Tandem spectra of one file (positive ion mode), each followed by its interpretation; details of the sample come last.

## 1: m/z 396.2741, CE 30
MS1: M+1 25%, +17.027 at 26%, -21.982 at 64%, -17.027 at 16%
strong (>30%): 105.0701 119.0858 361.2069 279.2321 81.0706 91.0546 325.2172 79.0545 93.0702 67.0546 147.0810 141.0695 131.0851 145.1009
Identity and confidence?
Ion formula C22H38NO5+; adduct and structure open. Confidence 1.00. tR 14.9 min.
Peak formulas, by exact mass: 325.2172 = C22H29O2+ (H9NO3 lost) | 279.2321 = C18H31O2+ | 147.0810 = C10H11O+ | 145.1009 = C11H13+ | 141.0695 = C11H9+ | 131.0851 = C10H11+ | 119.0858 = C9H11+ | 105.0701 = C8H9+ | 93.0702 = C7H9+ | 91.0546 = C7H7+ | 81.0706 = C6H9+ | 79.0545 = C6H7+ | 67.0546 = C5H7+

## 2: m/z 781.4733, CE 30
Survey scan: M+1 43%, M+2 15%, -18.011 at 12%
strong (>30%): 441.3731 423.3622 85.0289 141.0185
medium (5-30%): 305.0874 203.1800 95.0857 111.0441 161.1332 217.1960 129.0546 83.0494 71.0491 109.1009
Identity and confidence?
C42H69O13+; most likely C42H68O13 as [M+H]+. No structure assigned. Class: Prenol lipids. Confidence 0.97. tR 14.8 min.
Peak formulas, by exact mass: 441.3731 = C30H49O2+ | 423.3622 = C30H47O+ | 305.0874 = C12H17O9+ | 217.1960 = C16H25+ | 203.1800 = C15H23+ | 161.1332 = C12H17+ | 141.0185 = C6H5O4+ | 129.0546 = C6H9O3+ | 111.0441 = C6H7O2+ | 109.1009 = C8H13+ | 95.0857 = C7H11+ | 85.0289 = C4H5O2+ | 83.0494 = C5H7O+ | 71.0491 = C4H7O+

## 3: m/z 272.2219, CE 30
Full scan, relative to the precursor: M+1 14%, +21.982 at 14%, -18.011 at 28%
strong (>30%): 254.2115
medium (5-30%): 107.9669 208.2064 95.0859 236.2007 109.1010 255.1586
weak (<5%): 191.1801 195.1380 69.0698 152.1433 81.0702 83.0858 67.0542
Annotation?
C15H30NO3+; most likely C15H29NO3 as [M+H]+. No structure assigned. Confidence 0.96. tR 15.1 min.
Chance of each structure for C15H29NO3 [M+H]+: 0.16 15-amino-15-oxopentadecanoic acid, NC(=O)CCCCCCCCCCCCCC(=O)O (in silico) | 0.84 not listed
Peak formulas, by exact mass: 254.2115 = C15H28NO2+ (H2O lost) | 236.2007 = C15H26NO+ (2 H2O lost) | 208.2064 = C14H26N+ (CH2O2 + H2O lost) | 195.1380 = C12H19O2+ (C3H11NO lost) | 191.1801 = C14H23+ (CH7NO3 lost) | 152.1433 = C10H18N+ | 109.1010 = C8H13+ | 95.0859 = C7H11+ | 83.0858 = C6H11+ | 81.0702 = C6H9+ | 69.0698 = C5H9+

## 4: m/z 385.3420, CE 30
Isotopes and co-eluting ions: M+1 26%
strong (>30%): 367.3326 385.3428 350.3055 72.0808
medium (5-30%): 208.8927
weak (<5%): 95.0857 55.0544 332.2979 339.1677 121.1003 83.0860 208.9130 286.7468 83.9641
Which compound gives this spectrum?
C22H45N2O3+; most likely C22H44N2O3 as [M+H]+. No structure assigned. Confidence 0.94. tR 14.9 min.
Peak formulas, by exact mass: 385.3428 = C22H45N2O3+ (precursor) | 367.3326 = C22H43N2O2+ (H2O lost) | 350.3055 = C22H40NO2+ (H2O + NH3 lost) | 95.0857 = C7H11+ | 72.0808 = C4H10N+ | 55.0544 = C4H7+

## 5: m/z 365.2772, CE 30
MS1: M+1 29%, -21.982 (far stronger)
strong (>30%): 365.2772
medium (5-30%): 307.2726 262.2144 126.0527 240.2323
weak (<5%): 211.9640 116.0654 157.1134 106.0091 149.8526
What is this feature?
[M+Na]+ of C19H38N2O3: Lauramidopropyl betaine, CCCCCCCCCCCC(=O)NCCC[N+](C)(C)CC(=O)[O-], or an isomer much like it. Class: Carboxylic acids and derivatives. Confidence 0.92. tR 15.2 min.
Chance of each structure for C19H38N2O3 [M+Na]+: 0.92 Lauramidopropyl betaine, CCCCCCCCCCCC(=O)NCCC[N+](C)(C)CC(=O)[O-] | 0.08 not listed
Peak formulas, by exact mass: 365.2772 = C19H38N2NaO3+ (precursor) | 307.2726 = C17H36N2NaO+ (C2H2O2 lost) | 262.2144 = C15H29NNaO+ | 240.2323 = C15H30NO+ | 126.0527 = C4H9NNaO2+

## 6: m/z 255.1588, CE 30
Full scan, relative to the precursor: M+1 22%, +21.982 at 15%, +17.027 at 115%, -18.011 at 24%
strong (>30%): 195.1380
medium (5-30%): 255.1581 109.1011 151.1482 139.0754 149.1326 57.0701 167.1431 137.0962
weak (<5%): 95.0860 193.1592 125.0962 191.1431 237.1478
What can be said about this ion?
Ion formula C14H23O4+; adduct and structure open. Confidence 0.99. tR 14.8 min.
Peak formulas, by exact mass: 255.1581 = C14H23O4+ (precursor) | 195.1380 = C12H19O2+ (C2H4O2 lost) | 167.1431 = C11H19O+ (C3H4O3 lost) | 151.1482 = C11H19+ | 149.1326 = C11H17+ | 139.0754 = C8H11O2+ | 137.0962 = C9H13O+ | 109.1011 = C8H13+ | 57.0701 = C4H9+

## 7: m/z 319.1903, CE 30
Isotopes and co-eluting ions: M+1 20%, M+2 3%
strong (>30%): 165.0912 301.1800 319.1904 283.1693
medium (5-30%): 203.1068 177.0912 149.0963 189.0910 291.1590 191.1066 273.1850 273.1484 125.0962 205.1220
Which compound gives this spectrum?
C19H27O4+; most likely C19H26O4 as [M+H]+. No structure assigned. Confidence 0.85. tR 14.9 min.
Chance of each structure for C19H26O4 [M+H]+: 0.12 Cc1c(C)c2c(c(C)c1O)C=CC(C)(CCCC(C)C(=O)O)O2 (in silico) | 0.88 not listed
Peak formulas, by exact mass: 319.1904 = C19H27O4+ (precursor) | 301.1800 = C19H25O3+ (H2O lost) | 291.1590 = C17H23O4+ (C2H4 lost) | 283.1693 = C19H23O2+ (2 H2O lost) | 273.1850 = C18H25O2+ (CH2O2 lost) | 273.1484 = C17H21O3+ (C2H6O lost) | 205.1220 = C13H17O2+ | 203.1068 = C13H15O2+ | 191.1066 = C12H15O2+ | 189.0910 = C12H13O2+ | 177.0912 = C11H13O2+ | 165.0912 = C10H13O2+ | 149.0963 = C10H13O+ | 125.0962 = C8H13O+

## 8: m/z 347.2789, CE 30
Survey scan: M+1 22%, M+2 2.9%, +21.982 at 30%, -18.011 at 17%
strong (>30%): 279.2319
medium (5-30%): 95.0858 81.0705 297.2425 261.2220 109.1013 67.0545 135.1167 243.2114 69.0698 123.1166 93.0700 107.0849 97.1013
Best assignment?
C19H39O5+; most likely C19H38O5 as [M+H]+. No structure assigned. Class: Fatty Acyls. Confidence 0.98. tR 15.1 min.
Chance of each structure for C19H38O5 [M+H]+: 0.05 9,18-dihydroxy-10-methoxyoctadecanoic acid, COC(CCCCCCCCO)C(O)CCCCCCCC(=O)O | 0.05 10,18-dihydroxy-9-methoxyoctadecanoic acid, COC(CCCCCCCC(=O)O)C(O)CCCCCCCCO | 0.03 methyl 9,10,18-trihydroxyoctadecanoate, COC(=O)CCCCCCCC(O)C(O)CCCCCCCCO | 0.87 not listed
Peak formulas, by exact mass: 297.2425 = C18H33O3+ (CH6O2 lost) | 279.2319 = C18H31O2+ (CH8O3 lost) | 261.2220 = C18H29O+ (CH10O4 lost) | 243.2114 = C18H27+ | 135.1167 = C10H15+ | 123.1166 = C9H15+ | 109.1013 = C8H13+ | 107.0849 = C8H11+ | 97.1013 = C7H13+ | 95.0858 = C7H11+ | 93.0700 = C7H9+ | 81.0705 = C6H9+ | 69.0698 = C5H9+ | 67.0545 = C5H7+

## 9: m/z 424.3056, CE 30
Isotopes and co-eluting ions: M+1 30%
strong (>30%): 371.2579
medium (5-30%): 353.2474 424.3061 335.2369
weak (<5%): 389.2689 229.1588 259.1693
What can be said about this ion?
Ion formula C24H42NO5+; adduct and structure open. Class: Steroids and steroid derivatives. Confidence 1.00. tR 14.8 min.
Peak formulas, by exact mass: 424.3061 = C24H42NO5+ (precursor) | 389.2689 = C24H37O4+ (H2O + NH3 lost) | 371.2579 = C24H35O3+ (2 H2O + NH3 lost) | 353.2474 = C24H33O2+ (H9NO3 lost) | 335.2369 = C24H31O+ (H11NO4 lost)

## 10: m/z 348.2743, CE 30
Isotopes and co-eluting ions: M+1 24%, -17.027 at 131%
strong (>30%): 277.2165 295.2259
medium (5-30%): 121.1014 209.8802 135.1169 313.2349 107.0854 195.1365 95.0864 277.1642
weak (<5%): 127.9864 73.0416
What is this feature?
C18H38NO5+; most likely C18H34O5 as [M+NH4]+. No structure assigned. Confidence 0.96. tR 15.0 min.
Peak formulas, by exact mass: 277.2165 = C18H29O2+ (H9NO3 lost) | 135.1169 = C10H15+ | 121.1014 = C9H13+ | 107.0854 = C8H11+ | 95.0864 = C7H11+

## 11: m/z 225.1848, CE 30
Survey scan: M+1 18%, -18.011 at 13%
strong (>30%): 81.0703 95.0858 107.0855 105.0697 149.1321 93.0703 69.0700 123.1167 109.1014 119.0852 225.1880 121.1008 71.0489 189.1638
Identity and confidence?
Ion formula C14H25O2+; adduct and structure open. Confidence 1.00. tR 15.0 min.
Peak formulas, by exact mass: 189.1638 = C14H21+ (2 H2O lost) | 149.1321 = C11H17+ (C3H8O2 lost) | 123.1167 = C9H15+ | 121.1008 = C9H13+ | 119.0852 = C9H11+ | 109.1014 = C8H13+ | 107.0855 = C8H11+ | 105.0697 = C8H9+ | 95.0858 = C7H11+ | 93.0703 = C7H9+ | 81.0703 = C6H9+ | 71.0489 = C4H7O+ | 69.0700 = C5H9+

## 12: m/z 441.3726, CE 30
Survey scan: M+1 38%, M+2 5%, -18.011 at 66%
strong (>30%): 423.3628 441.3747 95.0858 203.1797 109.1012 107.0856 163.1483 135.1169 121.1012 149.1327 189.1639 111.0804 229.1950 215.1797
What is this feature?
Ion formula C30H49O2+; adduct and structure open. Class: Prenol lipids. Confidence 1.00. tR 15.0 min.
Peak formulas, by exact mass: 441.3747 = C30H49O2+ (precursor) | 423.3628 = C30H47O+ (H2O lost) | 229.1950 = C17H25+ | 215.1797 = C16H23+ | 203.1797 = C15H23+ | 189.1639 = C14H21+ | 163.1483 = C12H19+ | 149.1327 = C11H17+ | 135.1169 = C10H15+ | 121.1012 = C9H13+ | 111.0804 = C7H11O+ | 109.1012 = C8H13+ | 107.0856 = C8H11+ | 95.0858 = C7H11+

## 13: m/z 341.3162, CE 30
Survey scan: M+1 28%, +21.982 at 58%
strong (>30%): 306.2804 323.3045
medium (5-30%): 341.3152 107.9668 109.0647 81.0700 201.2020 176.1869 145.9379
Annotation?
Ion formula C20H41N2O2+; adduct and structure open. Confidence 1.00. tR 14.9 min.
Peak formulas, by exact mass: 341.3152 = C20H41N2O2+ (precursor) | 306.2804 = C20H36NO+ (H2O + NH3 lost) | 109.0647 = C7H9O+ | 81.0700 = C6H9+

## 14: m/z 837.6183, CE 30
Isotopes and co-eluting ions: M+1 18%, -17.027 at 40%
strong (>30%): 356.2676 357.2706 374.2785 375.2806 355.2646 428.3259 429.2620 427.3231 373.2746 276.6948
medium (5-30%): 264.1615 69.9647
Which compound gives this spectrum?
No confident match or formula. tR 15.0 min.

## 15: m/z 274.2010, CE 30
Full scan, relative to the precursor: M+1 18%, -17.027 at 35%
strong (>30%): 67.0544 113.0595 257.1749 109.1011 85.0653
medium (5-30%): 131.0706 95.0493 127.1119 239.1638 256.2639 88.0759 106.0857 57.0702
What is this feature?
Ion formula C14H28NO4+; adduct and structure open. Confidence 0.99. tR 15.0 min.
Peak formulas, by exact mass: 257.1749 = C14H25O4+ (NH3 lost) | 239.1638 = C14H23O3+ (H2O + NH3 lost) | 131.0706 = C6H11O3+ | 127.1119 = C8H15O+ | 113.0595 = C6H9O2+ | 109.1011 = C8H13+ | 95.0493 = C6H7O+ | 85.0653 = C5H9O+ | 67.0544 = C5H7+ | 57.0702 = C4H9+

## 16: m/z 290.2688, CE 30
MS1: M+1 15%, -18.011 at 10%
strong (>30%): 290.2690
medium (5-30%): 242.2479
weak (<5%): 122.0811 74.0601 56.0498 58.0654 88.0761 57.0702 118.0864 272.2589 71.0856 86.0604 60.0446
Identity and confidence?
Ion formula C16H36NO3+; adduct and structure open. Class: Organonitrogen compounds. Confidence 0.99. tR 15.2 min.
Peak formulas, by exact mass: 290.2690 = C16H36NO3+ (precursor) | 272.2589 = C16H34NO2+ (H2O lost) | 242.2479 = C15H32NO+ (CH4O2 lost) | 122.0811 = C4H12NO3+ | 118.0864 = C5H12NO2+ | 88.0761 = C4H10NO+ | 74.0601 = C3H8NO+ | 71.0856 = C5H11+ | 58.0654 = C3H8N+ | 57.0702 = C4H9+ | 56.0498 = C3H6N+

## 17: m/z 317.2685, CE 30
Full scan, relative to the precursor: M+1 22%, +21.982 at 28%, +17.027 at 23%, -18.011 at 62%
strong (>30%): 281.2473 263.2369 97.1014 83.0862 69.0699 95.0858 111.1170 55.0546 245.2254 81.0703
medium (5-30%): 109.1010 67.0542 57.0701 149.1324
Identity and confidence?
C18H37O4+; most likely C18H36O4 as [M+H]+. No structure assigned. Class: Fatty Acyls. Confidence 0.94. tR 15.2 min.
Peak formulas, by exact mass: 281.2473 = C18H33O2+ (2 H2O lost) | 263.2369 = C18H31O+ (3 H2O lost) | 149.1324 = C11H17+ | 111.1170 = C8H15+ | 109.1010 = C8H13+ | 97.1014 = C7H13+ | 95.0858 = C7H11+ | 83.0862 = C6H11+ | 81.0703 = C6H9+ | 69.0699 = C5H9+ | 67.0542 = C5H7+ | 57.0701 = C4H9+ | 55.0546 = C4H7+

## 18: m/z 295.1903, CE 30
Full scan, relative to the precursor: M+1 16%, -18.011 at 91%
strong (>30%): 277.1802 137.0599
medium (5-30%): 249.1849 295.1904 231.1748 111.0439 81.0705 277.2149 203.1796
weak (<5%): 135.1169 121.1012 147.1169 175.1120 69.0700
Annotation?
Ion formula C17H27O4+; adduct and structure open. Confidence 0.99. tR 15.0 min.
Peak formulas, by exact mass: 295.1904 = C17H27O4+ (precursor) | 277.1802 = C17H25O3+ (H2O lost) | 249.1849 = C16H25O2+ (CH2O2 lost) | 231.1748 = C16H23O+ (CH2O2 + H2O lost) | 203.1796 = C15H23+ (C2H4O4 lost) | 137.0599 = C8H9O2+ | 135.1169 = C10H15+ | 121.1012 = C9H13+ | 111.0439 = C6H7O2+ | 81.0705 = C6H9+

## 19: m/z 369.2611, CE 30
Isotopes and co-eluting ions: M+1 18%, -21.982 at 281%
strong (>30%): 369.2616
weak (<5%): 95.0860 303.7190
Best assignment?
C19H38NaO5+; most likely C19H38O5 as [M+Na]+. No structure assigned. Another ion of the same compound would help confirm this. Confidence 0.93. tR 15.1 min.
Peak formulas, by exact mass: 369.2616 = C19H38NaO5+ (precursor) | 95.0860 = C7H11+

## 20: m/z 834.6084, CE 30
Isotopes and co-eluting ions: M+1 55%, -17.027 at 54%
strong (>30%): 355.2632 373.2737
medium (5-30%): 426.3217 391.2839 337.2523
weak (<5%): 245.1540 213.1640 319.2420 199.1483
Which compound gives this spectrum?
Ion formula C48H84NO10+; adduct and structure open. Confidence 0.95. tR 14.9 min.
Peak formulas, by exact mass: 426.3217 = C24H44NO5+ | 391.2839 = C24H39O4+ | 373.2737 = C24H37O3+ | 355.2632 = C24H35O2+ | 337.2523 = C24H33O+ | 245.1540 = C16H21O2+

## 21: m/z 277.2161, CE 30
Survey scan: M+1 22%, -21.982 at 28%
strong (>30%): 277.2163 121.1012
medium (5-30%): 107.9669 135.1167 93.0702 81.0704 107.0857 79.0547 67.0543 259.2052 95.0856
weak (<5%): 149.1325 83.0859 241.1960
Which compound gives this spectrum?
Ion formula C18H29O2+; adduct and structure open. Class: Fatty Acyls. Confidence 1.00. tR 15.0 min.
Peak formulas, by exact mass: 277.2163 = C18H29O2+ (precursor) | 259.2052 = C18H27O+ (H2O lost) | 241.1960 = C18H25+ (2 H2O lost) | 149.1325 = C11H17+ | 135.1167 = C10H15+ | 121.1012 = C9H13+ | 107.0857 = C8H11+ | 95.0856 = C7H11+ | 93.0702 = C7H9+ | 83.0859 = C6H11+ | 81.0704 = C6H9+ | 79.0547 = C6H7+ | 67.0543 = C5H7+

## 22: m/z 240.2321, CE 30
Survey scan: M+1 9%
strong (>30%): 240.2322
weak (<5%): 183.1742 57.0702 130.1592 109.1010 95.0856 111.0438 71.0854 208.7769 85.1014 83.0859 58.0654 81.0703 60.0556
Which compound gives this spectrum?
Ion formula C15H30NO+; adduct and structure open. May be an in-source fragment. Confidence 0.97. tR 15.2 min.
Peak formulas, by exact mass: 240.2322 = C15H30NO+ (precursor) | 183.1742 = C12H23O+ (C3H7N lost) | 130.1592 = C8H20N+ | 109.1010 = C8H13+ | 95.0856 = C7H11+ | 85.1014 = C6H13+ | 83.0859 = C6H11+ | 81.0703 = C6H9+ | 71.0854 = C5H11+ | 58.0654 = C3H8N+ | 57.0702 = C4H9+

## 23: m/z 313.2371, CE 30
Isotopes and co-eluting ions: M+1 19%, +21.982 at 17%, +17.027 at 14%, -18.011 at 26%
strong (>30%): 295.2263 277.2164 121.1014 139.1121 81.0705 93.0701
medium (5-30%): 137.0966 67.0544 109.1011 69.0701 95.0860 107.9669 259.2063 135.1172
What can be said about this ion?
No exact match. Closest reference: FA 18:2;O3 ([M+H-H2O]+ 311.2217), shifted by +2.0157 (+H2). That gives C18H33O4+. The scaffold is a hypothesis. tR 15.1 min.
Peak formulas, by exact mass: 295.2263 = C18H31O3+ (H2O lost) | 277.2164 = C18H29O2+ (2 H2O lost) | 259.2063 = C18H27O+ (3 H2O lost) | 139.1121 = C9H15O+ | 137.0966 = C9H13O+ | 135.1172 = C10H15+ | 121.1014 = C9H13+ | 109.1011 = C8H13+ | 95.0860 = C7H11+ | 93.0701 = C7H9+ | 81.0705 = C6H9+ | 69.0701 = C5H9+ | 67.0544 = C5H7+

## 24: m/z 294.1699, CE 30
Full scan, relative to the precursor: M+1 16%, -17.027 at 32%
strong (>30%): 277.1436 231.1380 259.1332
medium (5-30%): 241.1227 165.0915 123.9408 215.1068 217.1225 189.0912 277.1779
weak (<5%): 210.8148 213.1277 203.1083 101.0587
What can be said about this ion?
C16H24NO4+; most likely C16H20O4 as [M+NH4]+. No structure assigned. Confidence 0.95. tR 15.2 min.
Chance of each structure for C16H20O4 [M+NH4]+: 0.24 CC1=C(C)C(=O)C(CCC2(C)CCC(=O)O2)=C(C)C1=O | 0.16 CC(=CCC1=C(C)C(=O)C(C)=C(C)C1=O)CCC(=O)O | 0.60 not listed
Peak formulas, by exact mass: 277.1436 = C16H21O4+ (NH3 lost) | 259.1332 = C16H19O3+ (H2O + NH3 lost) | 241.1227 = C16H17O2+ (2 H2O + NH3 lost) | 231.1380 = C15H19O2+ (CH5NO2 lost) | 217.1225 = C14H17O2+ (C2H7NO2 lost) | 215.1068 = C14H15O2+ (C2H9NO2 lost) | 213.1277 = C15H17O+ (CH7NO3 lost) | 189.0912 = C12H13O2+ | 165.0915 = C10H13O2+

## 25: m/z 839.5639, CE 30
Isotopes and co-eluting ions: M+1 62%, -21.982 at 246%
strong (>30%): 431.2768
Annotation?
Ion formula C48H80NaO10+; adduct and structure open. Another ion of the same compound would help confirm this. Confidence 0.98. tR 14.9 min.
Peak formulas, by exact mass: 431.2768 = C24H40NaO5+

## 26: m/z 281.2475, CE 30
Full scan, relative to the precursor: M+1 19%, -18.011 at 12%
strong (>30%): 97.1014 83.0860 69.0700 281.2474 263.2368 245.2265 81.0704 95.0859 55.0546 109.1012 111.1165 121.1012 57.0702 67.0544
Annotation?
Ion formula C18H33O2+; adduct and structure open. Class: Fatty Acyls. Confidence 1.00. tR 15.2 min.
Peak formulas, by exact mass: 281.2474 = C18H33O2+ (precursor) | 263.2368 = C18H31O+ (H2O lost) | 245.2265 = C18H29+ (2 H2O lost) | 121.1012 = C9H13+ | 111.1165 = C8H15+ | 109.1012 = C8H13+ | 97.1014 = C7H13+ | 95.0859 = C7H11+ | 83.0860 = C6H11+ | 81.0704 = C6H9+ | 69.0700 = C5H9+ | 67.0544 = C5H7+ | 57.0702 = C4H9+ | 55.0546 = C4H7+

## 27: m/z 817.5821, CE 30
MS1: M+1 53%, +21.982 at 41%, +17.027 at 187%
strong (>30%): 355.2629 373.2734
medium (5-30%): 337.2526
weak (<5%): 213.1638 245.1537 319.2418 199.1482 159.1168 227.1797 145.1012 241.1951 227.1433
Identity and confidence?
Ion formula C48H81O10+; adduct and structure open. Confidence 1.00. tR 14.9 min.
Chance of each structure for C24H40O5 [2M+H]+: 0.30 cholic acid, CC(CCC(=O)O)C1CCC2C3C(O)CC4CC(O)CCC4(C)C3CC(O)C12C | 0.70 not listed
Peak formulas, by exact mass: 373.2734 = C24H37O3+ | 355.2629 = C24H35O2+ | 337.2526 = C24H33O+ | 245.1537 = C16H21O2+ | 213.1638 = C16H21+

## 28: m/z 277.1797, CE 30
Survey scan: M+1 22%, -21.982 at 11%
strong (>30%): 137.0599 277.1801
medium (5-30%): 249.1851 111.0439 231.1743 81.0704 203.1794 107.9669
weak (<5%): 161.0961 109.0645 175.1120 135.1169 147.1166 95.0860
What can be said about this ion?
Ion formula C17H25O3+; adduct and structure open. Confidence 1.00. tR 15.0 min.
Peak formulas, by exact mass: 277.1801 = C17H25O3+ (precursor) | 249.1851 = C16H25O2+ (CO lost) | 231.1743 = C16H23O+ (CH2O2 lost) | 203.1794 = C15H23+ (C2H2O3 lost) | 175.1120 = C12H15O+ | 161.0961 = C11H13O+ | 137.0599 = C8H9O2+ | 135.1169 = C10H15+ | 111.0439 = C6H7O2+ | 109.0645 = C7H9O+ | 81.0704 = C6H9+

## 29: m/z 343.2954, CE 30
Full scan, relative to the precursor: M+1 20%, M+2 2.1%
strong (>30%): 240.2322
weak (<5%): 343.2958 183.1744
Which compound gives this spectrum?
Ion formula C19H39N2O3+; adduct and structure open. Class: Carboxylic acids and derivatives. Confidence 1.00. tR 15.1 min.
Peak formulas, by exact mass: 343.2958 = C19H39N2O3+ (precursor) | 240.2322 = C15H30NO+

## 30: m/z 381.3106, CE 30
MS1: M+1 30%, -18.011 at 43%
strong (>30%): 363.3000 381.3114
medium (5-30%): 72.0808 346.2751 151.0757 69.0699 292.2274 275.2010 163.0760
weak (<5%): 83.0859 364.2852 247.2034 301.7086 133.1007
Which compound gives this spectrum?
C22H41N2O3+; most likely C22H40N2O3 as [M+H]+. No structure assigned. Confidence 0.92. tR 14.9 min.
Peak formulas, by exact mass: 381.3114 = C22H41N2O3+ (precursor) | 364.2852 = C22H38NO3+ (NH3 lost) | 363.3000 = C22H39N2O2+ (H2O lost) | 346.2751 = C22H36NO2+ (H2O + NH3 lost) | 292.2274 = C18H30NO2+ (C4H11NO lost) | 163.0760 = C10H11O2+ | 151.0757 = C9H11O2+ | 83.0859 = C6H11+ | 72.0808 = C4H10N+ | 69.0699 = C5H9+

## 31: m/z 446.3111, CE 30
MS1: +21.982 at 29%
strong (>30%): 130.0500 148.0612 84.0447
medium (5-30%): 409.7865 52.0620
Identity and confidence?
Ion formula C23H44NO7+; adduct and structure open. Confidence 0.96. tR 15.0 min.
Chance of each structure for C23H43NO7 [M+H]+: 0.14 CCCCCC(OC(=O)CCC(N)C(=O)O)C(O)CCCCCCCCCCC(=O)O | 0.86 not listed
Peak formulas, by exact mass: 148.0612 = C5H10NO4+ | 130.0500 = C5H8NO3+ | 84.0447 = C4H6NO+

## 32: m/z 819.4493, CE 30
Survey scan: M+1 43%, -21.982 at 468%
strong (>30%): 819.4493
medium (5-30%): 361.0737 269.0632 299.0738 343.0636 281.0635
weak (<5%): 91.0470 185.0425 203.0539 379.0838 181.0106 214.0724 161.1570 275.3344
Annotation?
C42H68NaO14+; most likely C42H68O14 as [M+Na]+. No structure assigned. Class: Prenol lipids. Confidence 0.96. tR 15.1 min.
Chance of each structure for C42H68O14 [M+Na]+: 0.47 Soyasaponin III, CC1(C)CC(O)C2(C)CCC3(C)C(=CCC4C5(C)CCC(OC6OC(C(=O)O)C(O)C(O)C6OC6OC(CO)C(O)C(O)C6O)C(C)(CO)C5CCC43C)C2C1 | 0.05 CC1(C)CCC2(CO)C(O)CC3(C)C(=CCC4C5(C)CCC(OC6OC(C(=O)O)C(O)C(O)C6OC6OC(CO)C(O)C(O)C6O)C(C)(C)C5CCC43C)C2C1 | 0.04 CC1(C)CCC2(C(=O)O)CCC3(C)C(CCC4C5(C)CCCC(C)(OC6OC(C(=O)O)C(O)C(O)C6OC6OC(CO)C(O)C(O)C6O)C5CCC43C)C2(C)C1 | 0.44 not listed
Peak formulas, by exact mass: 819.4493 = C42H68NaO14+ (precursor) | 379.0838 = C12H20NaO12+ | 361.0737 = C12H18NaO11+ | 343.0636 = C12H16NaO10+ | 299.0738 = C11H16NaO8+ | 281.0635 = C11H14NaO7+ | 269.0632 = C10H14NaO7+ | 185.0425 = C6H10NaO5+ | 181.0106 = C6H6NaO5+

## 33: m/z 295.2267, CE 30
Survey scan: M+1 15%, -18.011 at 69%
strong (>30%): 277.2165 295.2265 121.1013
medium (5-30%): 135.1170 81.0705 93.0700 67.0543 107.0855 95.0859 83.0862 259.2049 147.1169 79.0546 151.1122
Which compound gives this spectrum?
Ion formula C18H31O3+; adduct and structure open. Confidence 1.00. tR 15.0 min.
Peak formulas, by exact mass: 295.2265 = C18H31O3+ (precursor) | 277.2165 = C18H29O2+ (H2O lost) | 259.2049 = C18H27O+ (2 H2O lost) | 151.1122 = C10H15O+ | 147.1169 = C11H15+ | 135.1170 = C10H15+ | 121.1013 = C9H13+ | 107.0855 = C8H11+ | 95.0859 = C7H11+ | 93.0700 = C7H9+ | 83.0862 = C6H11+ | 81.0705 = C6H9+ | 79.0546 = C6H7+ | 67.0543 = C5H7+

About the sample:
Mass spectrometer: Thermo Q Exactive Orbitrap
Run type: pooled QC
Sample: chromatography: Reversed phase; Thermo Hypersil GOLD aQ (100 x 2.1mm,1.9um); material: Feces
Dataset: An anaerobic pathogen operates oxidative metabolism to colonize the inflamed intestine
